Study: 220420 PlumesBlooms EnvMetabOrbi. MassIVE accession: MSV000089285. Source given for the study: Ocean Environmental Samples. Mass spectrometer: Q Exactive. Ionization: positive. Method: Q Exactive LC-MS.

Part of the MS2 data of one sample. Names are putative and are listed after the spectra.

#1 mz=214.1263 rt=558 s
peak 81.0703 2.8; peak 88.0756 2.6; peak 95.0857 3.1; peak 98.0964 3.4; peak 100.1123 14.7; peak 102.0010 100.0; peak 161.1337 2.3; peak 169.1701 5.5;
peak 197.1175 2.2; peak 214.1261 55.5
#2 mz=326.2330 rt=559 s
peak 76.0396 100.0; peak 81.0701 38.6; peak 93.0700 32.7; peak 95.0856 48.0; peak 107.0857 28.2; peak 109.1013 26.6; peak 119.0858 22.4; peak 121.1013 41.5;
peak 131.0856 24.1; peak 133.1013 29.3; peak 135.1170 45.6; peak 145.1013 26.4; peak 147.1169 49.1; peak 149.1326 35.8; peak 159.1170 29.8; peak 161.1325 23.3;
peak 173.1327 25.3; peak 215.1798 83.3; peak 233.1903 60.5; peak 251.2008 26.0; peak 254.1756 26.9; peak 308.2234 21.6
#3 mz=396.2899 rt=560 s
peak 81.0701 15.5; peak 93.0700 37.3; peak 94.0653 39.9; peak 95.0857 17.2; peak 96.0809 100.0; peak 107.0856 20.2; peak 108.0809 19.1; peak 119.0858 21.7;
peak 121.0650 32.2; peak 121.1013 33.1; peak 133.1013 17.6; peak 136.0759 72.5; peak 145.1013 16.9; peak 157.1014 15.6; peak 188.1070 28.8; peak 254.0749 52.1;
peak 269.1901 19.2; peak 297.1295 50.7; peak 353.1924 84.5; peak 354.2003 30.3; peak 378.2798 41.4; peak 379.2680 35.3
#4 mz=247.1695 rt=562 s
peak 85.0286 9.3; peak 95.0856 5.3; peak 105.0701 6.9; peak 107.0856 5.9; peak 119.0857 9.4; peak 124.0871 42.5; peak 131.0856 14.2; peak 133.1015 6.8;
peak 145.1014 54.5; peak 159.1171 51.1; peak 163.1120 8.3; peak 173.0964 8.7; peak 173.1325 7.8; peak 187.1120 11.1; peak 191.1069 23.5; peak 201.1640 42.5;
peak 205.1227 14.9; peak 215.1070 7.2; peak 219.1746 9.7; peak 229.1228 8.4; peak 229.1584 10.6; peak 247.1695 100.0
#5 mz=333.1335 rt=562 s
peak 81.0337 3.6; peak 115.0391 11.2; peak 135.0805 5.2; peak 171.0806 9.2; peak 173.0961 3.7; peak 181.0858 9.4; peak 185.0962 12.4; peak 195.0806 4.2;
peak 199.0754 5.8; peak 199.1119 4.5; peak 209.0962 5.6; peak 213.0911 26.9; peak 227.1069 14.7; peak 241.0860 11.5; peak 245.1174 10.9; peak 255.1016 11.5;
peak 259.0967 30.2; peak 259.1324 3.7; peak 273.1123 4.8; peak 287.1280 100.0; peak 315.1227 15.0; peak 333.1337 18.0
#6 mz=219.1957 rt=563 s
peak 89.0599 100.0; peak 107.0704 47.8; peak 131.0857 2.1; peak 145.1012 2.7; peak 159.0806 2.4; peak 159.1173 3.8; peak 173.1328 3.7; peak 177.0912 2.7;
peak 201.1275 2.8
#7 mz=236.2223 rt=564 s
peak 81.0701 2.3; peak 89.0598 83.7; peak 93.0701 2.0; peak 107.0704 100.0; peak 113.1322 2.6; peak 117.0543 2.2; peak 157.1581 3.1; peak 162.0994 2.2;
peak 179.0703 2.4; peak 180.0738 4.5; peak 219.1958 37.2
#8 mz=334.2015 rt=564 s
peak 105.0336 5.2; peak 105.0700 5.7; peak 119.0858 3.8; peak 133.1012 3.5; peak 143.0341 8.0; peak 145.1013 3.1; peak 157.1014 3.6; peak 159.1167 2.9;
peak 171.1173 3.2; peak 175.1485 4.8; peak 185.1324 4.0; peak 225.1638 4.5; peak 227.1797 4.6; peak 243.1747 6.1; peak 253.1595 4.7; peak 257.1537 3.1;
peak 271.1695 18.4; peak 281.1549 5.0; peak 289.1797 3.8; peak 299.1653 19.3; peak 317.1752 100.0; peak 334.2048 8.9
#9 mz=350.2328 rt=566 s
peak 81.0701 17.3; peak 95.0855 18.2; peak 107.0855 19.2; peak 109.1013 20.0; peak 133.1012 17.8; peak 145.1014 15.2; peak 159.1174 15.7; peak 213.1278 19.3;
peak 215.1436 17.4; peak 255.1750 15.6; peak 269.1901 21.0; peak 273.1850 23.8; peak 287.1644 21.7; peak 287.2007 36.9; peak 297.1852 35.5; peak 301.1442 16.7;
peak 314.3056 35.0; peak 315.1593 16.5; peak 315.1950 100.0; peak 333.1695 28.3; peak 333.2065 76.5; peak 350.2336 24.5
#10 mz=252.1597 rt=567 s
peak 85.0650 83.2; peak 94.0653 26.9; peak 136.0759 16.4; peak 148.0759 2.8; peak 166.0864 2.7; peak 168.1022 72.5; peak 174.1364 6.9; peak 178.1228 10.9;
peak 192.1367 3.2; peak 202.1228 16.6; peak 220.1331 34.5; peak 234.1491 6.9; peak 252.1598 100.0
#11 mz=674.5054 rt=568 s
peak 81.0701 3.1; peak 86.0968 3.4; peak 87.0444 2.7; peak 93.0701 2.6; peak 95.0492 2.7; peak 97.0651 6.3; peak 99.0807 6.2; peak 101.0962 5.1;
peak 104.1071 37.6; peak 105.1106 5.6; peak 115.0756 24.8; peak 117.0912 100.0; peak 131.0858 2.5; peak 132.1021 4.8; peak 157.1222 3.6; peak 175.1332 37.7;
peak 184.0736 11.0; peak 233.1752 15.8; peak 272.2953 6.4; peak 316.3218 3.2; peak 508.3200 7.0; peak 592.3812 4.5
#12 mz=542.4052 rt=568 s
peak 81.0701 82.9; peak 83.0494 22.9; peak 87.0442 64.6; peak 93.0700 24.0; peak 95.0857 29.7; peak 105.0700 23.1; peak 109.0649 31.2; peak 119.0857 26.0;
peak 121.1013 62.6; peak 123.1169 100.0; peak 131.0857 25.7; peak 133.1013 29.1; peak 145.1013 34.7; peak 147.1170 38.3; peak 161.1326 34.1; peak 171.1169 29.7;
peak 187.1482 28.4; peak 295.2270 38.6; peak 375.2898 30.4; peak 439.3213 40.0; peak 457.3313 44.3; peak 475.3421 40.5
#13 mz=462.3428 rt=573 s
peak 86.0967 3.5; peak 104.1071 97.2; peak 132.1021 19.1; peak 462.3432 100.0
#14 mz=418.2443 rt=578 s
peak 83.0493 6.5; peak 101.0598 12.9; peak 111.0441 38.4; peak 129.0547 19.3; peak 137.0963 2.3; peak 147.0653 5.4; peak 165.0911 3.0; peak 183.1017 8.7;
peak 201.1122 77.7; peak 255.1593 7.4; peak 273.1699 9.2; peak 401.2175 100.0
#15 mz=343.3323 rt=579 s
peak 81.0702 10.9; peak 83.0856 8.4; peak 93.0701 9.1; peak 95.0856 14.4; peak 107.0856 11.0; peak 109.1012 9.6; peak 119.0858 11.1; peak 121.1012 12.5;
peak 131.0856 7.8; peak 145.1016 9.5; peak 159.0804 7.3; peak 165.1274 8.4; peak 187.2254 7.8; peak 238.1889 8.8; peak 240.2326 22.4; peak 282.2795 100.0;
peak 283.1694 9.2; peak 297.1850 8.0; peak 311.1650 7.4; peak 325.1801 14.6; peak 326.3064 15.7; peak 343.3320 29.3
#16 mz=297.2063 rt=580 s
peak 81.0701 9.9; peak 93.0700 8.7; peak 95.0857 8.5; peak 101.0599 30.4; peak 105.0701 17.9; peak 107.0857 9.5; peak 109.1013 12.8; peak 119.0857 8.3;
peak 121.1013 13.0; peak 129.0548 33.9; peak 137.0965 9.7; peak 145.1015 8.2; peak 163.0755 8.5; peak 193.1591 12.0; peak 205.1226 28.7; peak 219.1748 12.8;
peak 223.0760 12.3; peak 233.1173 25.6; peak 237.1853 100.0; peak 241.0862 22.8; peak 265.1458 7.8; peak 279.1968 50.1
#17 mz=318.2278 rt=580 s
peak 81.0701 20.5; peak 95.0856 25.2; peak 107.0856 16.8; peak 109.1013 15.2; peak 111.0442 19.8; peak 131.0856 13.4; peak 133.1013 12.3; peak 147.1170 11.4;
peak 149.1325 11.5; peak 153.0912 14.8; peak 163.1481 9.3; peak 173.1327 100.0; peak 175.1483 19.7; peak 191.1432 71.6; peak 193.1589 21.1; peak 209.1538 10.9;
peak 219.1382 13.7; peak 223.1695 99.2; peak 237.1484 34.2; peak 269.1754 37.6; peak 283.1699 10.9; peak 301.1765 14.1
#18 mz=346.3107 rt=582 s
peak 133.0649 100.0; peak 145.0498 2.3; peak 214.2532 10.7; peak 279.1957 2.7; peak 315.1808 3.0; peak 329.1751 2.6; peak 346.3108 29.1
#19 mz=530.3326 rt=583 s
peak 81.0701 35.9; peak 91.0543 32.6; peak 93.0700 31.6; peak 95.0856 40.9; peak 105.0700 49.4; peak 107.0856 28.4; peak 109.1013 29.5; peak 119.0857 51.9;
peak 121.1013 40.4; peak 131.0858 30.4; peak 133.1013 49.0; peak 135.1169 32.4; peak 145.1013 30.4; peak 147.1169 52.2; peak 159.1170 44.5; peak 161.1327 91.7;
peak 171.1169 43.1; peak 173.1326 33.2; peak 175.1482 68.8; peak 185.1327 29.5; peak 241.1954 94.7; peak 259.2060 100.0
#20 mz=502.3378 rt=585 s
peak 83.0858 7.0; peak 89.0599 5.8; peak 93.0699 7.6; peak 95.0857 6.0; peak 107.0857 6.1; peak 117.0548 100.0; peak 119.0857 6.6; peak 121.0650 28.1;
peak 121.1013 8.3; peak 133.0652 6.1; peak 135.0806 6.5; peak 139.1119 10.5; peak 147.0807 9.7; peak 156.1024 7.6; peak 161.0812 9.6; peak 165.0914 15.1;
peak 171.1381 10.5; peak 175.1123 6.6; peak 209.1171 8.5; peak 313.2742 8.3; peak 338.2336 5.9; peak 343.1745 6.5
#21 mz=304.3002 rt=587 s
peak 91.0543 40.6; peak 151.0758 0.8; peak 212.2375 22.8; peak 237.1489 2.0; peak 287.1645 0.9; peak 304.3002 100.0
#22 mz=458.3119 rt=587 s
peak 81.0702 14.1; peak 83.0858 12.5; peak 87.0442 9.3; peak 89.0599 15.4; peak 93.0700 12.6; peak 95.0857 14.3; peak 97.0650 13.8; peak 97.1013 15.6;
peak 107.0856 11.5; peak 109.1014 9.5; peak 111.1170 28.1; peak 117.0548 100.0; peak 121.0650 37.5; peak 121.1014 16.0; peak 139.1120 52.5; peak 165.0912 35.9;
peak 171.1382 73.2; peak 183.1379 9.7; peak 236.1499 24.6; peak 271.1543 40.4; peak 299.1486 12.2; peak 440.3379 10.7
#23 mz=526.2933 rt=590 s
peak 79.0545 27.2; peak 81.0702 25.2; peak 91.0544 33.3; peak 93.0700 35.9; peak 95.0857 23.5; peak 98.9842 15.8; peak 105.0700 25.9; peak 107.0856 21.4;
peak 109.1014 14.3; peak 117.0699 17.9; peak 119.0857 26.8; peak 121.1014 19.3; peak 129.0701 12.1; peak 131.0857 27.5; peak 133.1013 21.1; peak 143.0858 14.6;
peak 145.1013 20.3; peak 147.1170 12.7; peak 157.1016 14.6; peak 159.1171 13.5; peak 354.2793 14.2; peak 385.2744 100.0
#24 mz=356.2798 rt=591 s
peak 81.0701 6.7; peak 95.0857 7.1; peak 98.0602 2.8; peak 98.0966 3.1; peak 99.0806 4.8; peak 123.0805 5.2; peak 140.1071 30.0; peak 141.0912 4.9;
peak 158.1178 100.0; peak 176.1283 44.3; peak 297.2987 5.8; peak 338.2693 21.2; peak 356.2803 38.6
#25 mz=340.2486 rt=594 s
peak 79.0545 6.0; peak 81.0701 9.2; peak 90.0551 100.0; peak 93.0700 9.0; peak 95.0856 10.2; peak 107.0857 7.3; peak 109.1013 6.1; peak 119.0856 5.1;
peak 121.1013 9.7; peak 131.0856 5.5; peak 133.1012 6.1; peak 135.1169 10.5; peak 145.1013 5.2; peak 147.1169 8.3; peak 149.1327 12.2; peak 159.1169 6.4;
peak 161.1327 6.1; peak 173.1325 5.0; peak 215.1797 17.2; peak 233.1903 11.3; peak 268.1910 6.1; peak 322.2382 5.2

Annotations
1 (214.1263): Composition C11H20NOS+; not identified further.
Fragment ions: 100.1123 = C6H14N+ | 102.0010 = C3H4NOS+ | 214.1261 = precursor
2 (326.2330): Composition C18H32NO4+; not identified further. Likely class: Carboxylic acids and derivatives. Confidence 0.99.
Fragment ions: 76.0396 = C2H6NO2+ | 81.0701 = C6H9+ | 93.0700 = C7H9+ | 95.0856 = C7H11+ | 107.0857 = C8H11+ | 109.1013 = C8H13+ | 119.0858 = C9H11+ | 121.1013 = C9H13+ | 131.0856 = C10H11+ | 133.1013 = C10H13+ | 135.1170 = C10H15+ | 145.1013 = C11H13+ | 147.1169 = C11H15+ | 149.1326 = C11H17+ | 159.1170 = C12H15+ | 161.1325 = C12H17+ | 173.1327 = C13H17+ | 215.1798 = C16H23+ | 233.1903 = C16H25O+ (C2H7NO3 lost) | 251.2008 = C16H27O2+ (C2H5NO2 lost) | 254.1756 = C14H24NO3+ (C4H8O lost) | 308.2234 = C18H30NO3+ (H2O lost)
3 (396.2899): Composition C26H38NO2+; not identified further. Confidence 0.99.
Fragment ions: 81.0701 = C6H9+ | 93.0700 = C7H9+ | 94.0653 = C6H8N+ | 95.0857 = C7H11+ | 96.0809 = C6H10N+ | 107.0856 = C8H11+ | 108.0809 = C7H10N+ | 119.0858 = C9H11+ | 121.0650 = C8H9O+ | 121.1013 = C9H13+ | 133.1013 = C10H13+ | 136.0759 = C8H10NO+ | 145.1013 = C11H13+ | 157.1014 = C12H13+ | 188.1070 = C12H14NO+ | 269.1901 = C19H25O+ | 378.2798 = C26H36NO+ (H2O lost)
4 (247.1695): Composition C16H23O2+; not identified further. Confidence 1.00.
Fragment ions: 85.0286 = C4H5O2+ | 95.0856 = C7H11+ | 105.0701 = C8H9+ | 107.0856 = C8H11+ | 119.0857 = C9H11+ | 131.0856 = C10H11+ | 133.1015 = C10H13+ | 145.1014 = C11H13+ | 159.1171 = C12H15+ (C4H8O2 lost) | 163.1120 = C11H15O+ (C5H8O lost) | 173.0964 = C12H13O+ (C4H10O lost) | 173.1325 = C13H17+ (C3H6O2 lost) | 187.1120 = C13H15O+ (C3H8O lost) | 191.1069 = C12H15O2+ (C4H8 lost) | 201.1640 = C15H21+ (CH2O2 lost) | 205.1227 = C13H17O2+ (C3H6 lost) | 219.1746 = C15H23O+ (CO lost) | 229.1584 = C16H21O+ (H2O lost) | 247.1695 = precursor
5 (333.1335): C18H21O6+; most likely C18H20O6 as [M+H]+. No structure assigned.
Fragment ions: 115.0391 = C5H7O3+ | 135.0805 = C9H11O+ | 171.0806 = C12H11O+ | 181.0858 = C10H13O3+ | 185.0962 = C13H13O+ | 195.0806 = C14H11O+ | 199.0754 = C13H11O2+ | 199.1119 = C14H15O+ | 209.0962 = C15H13O+ | 213.0911 = C14H13O2+ | 227.1069 = C15H15O2+ | 241.0860 = C15H13O3+ (C3H8O3 lost) | 245.1174 = C15H17O3+ (C3H4O3 lost) | 255.1016 = C16H15O3+ (C2H6O3 lost) | 259.0967 = C15H15O4+ (C3H6O2 lost) | 273.1123 = C16H17O4+ (C2H4O2 lost) | 287.1280 = C17H19O4+ (CH2O2 lost) | 315.1227 = C18H19O5+ (H2O lost) | 333.1337 = precursor
6 (219.1957): C12H27O3+; most likely C12H26O3 as [M+H]+. No structure assigned. Confidence 0.95.
Fragment ions: 107.0704 = C4H11O3+
7 (236.2223): C12H30NO3+; most likely C12H26O3 as [M+NH4]+. No structure assigned. Likely class: Organooxygen compounds. Confidence 0.95.
Fragment ions: 107.0704 = C4H11O3+ | 219.1958 = C12H27O3+ (NH3 lost)
Candidates for C12H26O3 [M+NH4]+, with the chance of each: 2-(2-octoxyethoxy)ethanol, CCCCCCCCOCCOCCO 0.42 | 1-methoxy-3-octoxypropan-2-ol, CCCCCCCCOCC(O)COC 0.04 | none of these 0.54
8 (334.2015): C19H28NO4+; most likely C19H24O4 as [M+NH4]+. No structure assigned.
Fragment ions: 105.0336 = C7H5O+ | 105.0700 = C8H9+ | 143.0341 = C6H7O4+ | 175.1485 = C13H19+ | 185.1324 = C14H17+ | 225.1638 = C17H21+ | 227.1797 = C17H23+ | 243.1747 = C17H23O+ (C2H5NO3 lost) | 253.1595 = C18H21O+ (CH7NO3 lost) | 271.1695 = C18H23O2+ (CH5NO2 lost) | 281.1549 = C19H21O2+ (2 H2O + NH3 lost) | 299.1653 = C19H23O3+ (H2O + NH3 lost) | 317.1752 = C19H25O4+ (NH3 lost) | 334.2048 = precursor
9 (350.2328): C20H32NO4+; most likely C20H28O4 as [M+NH4]+. No structure assigned. Confidence 0.98.
Fragment ions: 81.0701 = C6H9+ | 95.0855 = C7H11+ | 107.0855 = C8H11+ | 109.1013 = C8H13+ | 133.1012 = C10H13+ | 145.1014 = C11H13+ | 159.1174 = C12H15+ | 215.1436 = C15H19O+ | 255.1750 = C18H23O+ (C2H9NO3 lost) | 269.1901 = C19H25O+ (CH7NO3 lost) | 273.1850 = C18H25O2+ (C2H7NO2 lost) | 287.1644 = C18H23O3+ (C2H9NO lost) | 287.2007 = C19H27O2+ (CH5NO2 lost) | 297.1852 = C20H25O2+ (2 H2O + NH3 lost) | 315.1950 = C20H27O3+ (H2O + NH3 lost) | 333.2065 = C20H29O4+ (NH3 lost) | 350.2336 = precursor
10 (252.1597): C14H22NO3+; most likely C14H21NO3 as [M+H]+. No structure assigned.
Fragment ions: 85.0650 = C5H9O+ | 94.0653 = C6H8N+ | 136.0759 = C8H10NO+ | 168.1022 = C9H14NO2+ (C5H8O lost) | 178.1228 = C11H16NO+ (C3H6O2 lost) | 202.1228 = C13H16NO+ (CH6O2 lost) | 220.1331 = C13H18NO2+ (CH4O lost) | 234.1491 = C14H20NO2+ (H2O lost) | 252.1598 = precursor
11 (674.5054): Composition C33H72NO12+; not identified further. Likely class: Organooxygen compounds.
Fragment ions: 97.0651 = C6H9O+ | 99.0807 = C6H11O+ | 101.0962 = C6H13O+ | 115.0756 = C6H11O2+ | 117.0912 = C6H13O2+ | 175.1332 = C9H19O3+ | 184.0736 = C9H12O4+• | 233.1752 = C12H25O4+ | 272.2953 = C17H38NO+
12 (542.4052): C30H56NO7+; most likely C30H52O7 as [M+NH4]+. No structure assigned.
Fragment ions: 81.0701 = C6H9+ | 83.0494 = C5H7O+ | 87.0442 = C4H7O2+ | 93.0700 = C7H9+ | 95.0857 = C7H11+ | 105.0700 = C8H9+ | 109.0649 = C7H9O+ | 119.0857 = C9H11+ | 121.1013 = C9H13+ | 123.1169 = C9H15+ | 131.0857 = C10H11+ | 133.1013 = C10H13+ | 145.1013 = C11H13+ | 147.1170 = C11H15+ | 161.1326 = C12H17+ | 171.1169 = C13H15+ | 187.1482 = C14H19+ | 295.2270 = C18H31O3+ | 439.3213 = C29H43O3+ | 457.3313 = C29H45O4+ (CH11NO3 lost) | 475.3421 = C29H47O5+ (CH9NO2 lost)
Candidates for C30H52O7 [M+NH4]+, with the chance of each: Cubensic acid, CCC(C)CC(C=C(C)C(O)C(C)C=CC(O)C(C)C=CC(O)C(C)C=C(C)C(O)C(C)C(=O)O)CO 0.13 | none of these 0.87
13 (462.3428): Composition C24H48NO7+; not identified further.
Fragment ions: 104.1071 = C5H14NO+ | 132.1021 = C6H14NO2+ | 462.3432 = precursor
14 (418.2443): Composition C20H36NO8+; not identified further. Likely class: Carboxylic acids and derivatives. Confidence 1.00.
Fragment ions: 83.0493 = C5H7O+ | 101.0598 = C5H9O2+ | 111.0441 = C6H7O2+ | 129.0547 = C6H9O3+ | 147.0653 = C6H11O4+ | 183.1017 = C10H15O3+ | 201.1122 = C10H17O4+ | 255.1593 = C14H23O4+ | 273.1699 = C14H25O5+ | 401.2175 = C20H33O8+ (NH3 lost)
15 (343.3323): Tentative composition C20H43N2O2+.
Fragment ions: 81.0702 = C6H9+ | 83.0856 = C6H11+ | 93.0701 = C7H9+ | 95.0856 = C7H11+ | 107.0856 = C8H11+ | 109.1012 = C8H13+ | 119.0858 = C9H11+ | 121.1012 = C9H13+ | 131.0856 = C10H11+ | 145.1016 = C11H13+ | 165.1274 = C11H17O+ | 240.2326 = C15H30NO+ | 282.2795 = C18H36NO+ (C2H7NO lost) | 326.3064 = C20H40NO2+ (NH3 lost) | 343.3320 = precursor
16 (297.2063): Tentative composition C17H29O4+. Confidence 0.75.
Fragment ions: 81.0701 = C6H9+ | 93.0700 = C7H9+ | 95.0857 = C7H11+ | 101.0599 = C5H9O2+ | 105.0701 = C8H9+ | 107.0857 = C8H11+ | 109.1013 = C8H13+ | 119.0857 = C9H11+ | 121.1013 = C9H13+ | 129.0548 = C6H9O3+ | 137.0965 = C9H13O+ | 145.1015 = C11H13+ | 163.0755 = C10H11O2+ | 193.1591 = C13H21O+ | 219.1748 = C15H23O+ (C2H6O3 lost) | 237.1853 = C15H25O2+ (C2H4O2 lost) | 279.1968 = C17H27O3+ (H2O lost)
17 (318.2278): C16H32NO5+; most likely C16H28O5 as [M+NH4]+. No structure assigned. Confidence 0.96.
Fragment ions: 81.0701 = C6H9+ | 95.0856 = C7H11+ | 107.0856 = C8H11+ | 109.1013 = C8H13+ | 111.0442 = C6H7O2+ | 131.0856 = C10H11+ | 133.1013 = C10H13+ | 147.1170 = C11H15+ | 149.1325 = C11H17+ | 153.0912 = C9H13O2+ | 163.1481 = C12H19+ | 173.1327 = C13H17+ | 175.1483 = C13H19+ | 191.1432 = C13H19O+ | 193.1589 = C13H21O+ | 209.1538 = C13H21O2+ | 219.1382 = C14H19O2+ (C2H13NO3 lost) | 223.1695 = C14H23O2+ (C2H9NO3 lost) | 237.1484 = C14H21O3+ (C2H11NO2 lost) | 269.1754 = C15H25O4+ (CH7NO lost)
18 (346.3107): Composition C23H40NO+; not identified further.
Fragment ions: 133.0649 = C9H9O+ | 214.2532 = C14H32N+ | 346.3108 = precursor
19 (530.3326): Composition C27H48NO9+; not identified further. Confidence 0.97.
Fragment ions: 81.0701 = C6H9+ | 91.0543 = C7H7+ | 93.0700 = C7H9+ | 95.0856 = C7H11+ | 105.0700 = C8H9+ | 107.0856 = C8H11+ | 109.1013 = C8H13+ | 119.0857 = C9H11+ | 121.1013 = C9H13+ | 131.0858 = C10H11+ | 133.1013 = C10H13+ | 135.1169 = C10H15+ | 145.1013 = C11H13+ | 147.1169 = C11H15+ | 159.1170 = C12H15+ | 161.1327 = C12H17+ | 171.1169 = C13H15+ | 173.1326 = C13H17+ | 175.1482 = C13H19+ | 185.1327 = C14H17+ | 241.1954 = C18H25+ | 259.2060 = C18H27O+
20 (502.3378): C26H48NO8+; most likely C26H44O8 as [M+NH4]+. No structure assigned. Confidence 0.97.
Fragment ions: 83.0858 = C6H11+ | 89.0599 = C4H9O2+ | 93.0699 = C7H9+ | 95.0857 = C7H11+ | 107.0857 = C8H11+ | 117.0548 = C5H9O3+ | 119.0857 = C9H11+ | 121.0650 = C8H9O+ | 121.1013 = C9H13+ | 133.0652 = C9H9O+ | 135.0806 = C9H11O+ | 139.1119 = C9H15O+ | 147.0807 = C10H11O+ | 156.1024 = C8H14NO2+ | 161.0812 = C7H13O4+ | 165.0914 = C10H13O2+ | 171.1381 = C10H19O2+ | 175.1123 = C12H15O+ | 209.1171 = C12H17O3+ | 313.2742 = C19H37O3+ | 338.2336 = C19H32NO4+
21 (304.3002): Composition C21H38N+; not identified further. Likely class: Benzene and substituted derivatives. Confidence 1.00.
Fragment ions: 91.0543 = C7H7+ | 212.2375 = C14H30N+ (C7H8 lost) | 304.3002 = precursor
22 (458.3119): Composition C24H44NO7+; not identified further.
Fragment ions: 81.0702 = C6H9+ | 83.0858 = C6H11+ | 87.0442 = C4H7O2+ | 93.0700 = C7H9+ | 95.0857 = C7H11+ | 97.0650 = C6H9O+ | 97.1013 = C7H13+ | 107.0856 = C8H11+ | 109.1014 = C8H13+ | 111.1170 = C8H15+ | 117.0548 = C5H9O3+ | 121.0650 = C8H9O+ | 121.1014 = C9H13+ | 139.1120 = C9H15O+ | 165.0912 = C10H13O2+ | 171.1382 = C10H19O2+ | 183.1379 = C11H19O2+ | 236.1499 = C10H22NO5+ | 271.1543 = C14H23O5+ | 299.1486 = C15H23O6+
23 (526.2933): Fragments are those of a lysophosphatidylethanolamine. Mass fits LPE 22:6, C27H44NO7P, as [M+H]+.
Fragment ions: 79.0545 = C6H7+ | 81.0702 = C6H9+ | 91.0544 = C7H7+ | 93.0700 = C7H9+ | 95.0857 = C7H11+ | 98.9842 = H4O4P+ | 105.0700 = C8H9+ | 107.0856 = C8H11+ | 109.1014 = C8H13+ | 117.0699 = C9H9+ | 119.0857 = C9H11+ | 121.1014 = C9H13+ | 129.0701 = C10H9+ | 131.0857 = C10H11+ | 133.1013 = C10H13+ | 143.0858 = C11H11+ | 145.1013 = C11H13+ | 147.1170 = C11H15+ | 157.1016 = C12H13+ | 159.1171 = C12H15+ | 354.2793 = C24H36NO+ | 385.2744 = C25H37O3+
24 (356.2798): Level 3: related to the [M+H]+ ion of a known compound, CC(C)CC1NC(=O)CCCCCCCC(C)OC(=O)CC1O, with +C2H4 (+28.0313 Da). That gives C20H37NO4 ([M+H]+). Treat the relationship as a lead only.
Fragment ions: 123.0805 = C8H11O+ | 140.1071 = C8H14NO+ | 158.1178 = C8H16NO2+ | 176.1283 = C8H18NO3+ | 338.2693 = C20H36NO3+ (H2O lost) | 356.2803 = precursor
25 (340.2486): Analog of FA 17:2 amide of alanine; mass difference +1.9793, +O -CH2. Ion C19H34NO4+, neutral C19H33NO4. The link is tentative.
Fragment ions: 79.0545 = C6H7+ | 81.0701 = C6H9+ | 90.0551 = C3H8NO2+ | 93.0700 = C7H9+ | 95.0856 = C7H11+ | 107.0857 = C8H11+ | 109.1013 = C8H13+ | 119.0856 = C9H11+ | 121.1013 = C9H13+ | 133.1012 = C10H13+ | 135.1169 = C10H15+ | 147.1169 = C11H15+ | 149.1327 = C11H17+ | 161.1327 = C12H17+ | 233.1903 = C16H25O+
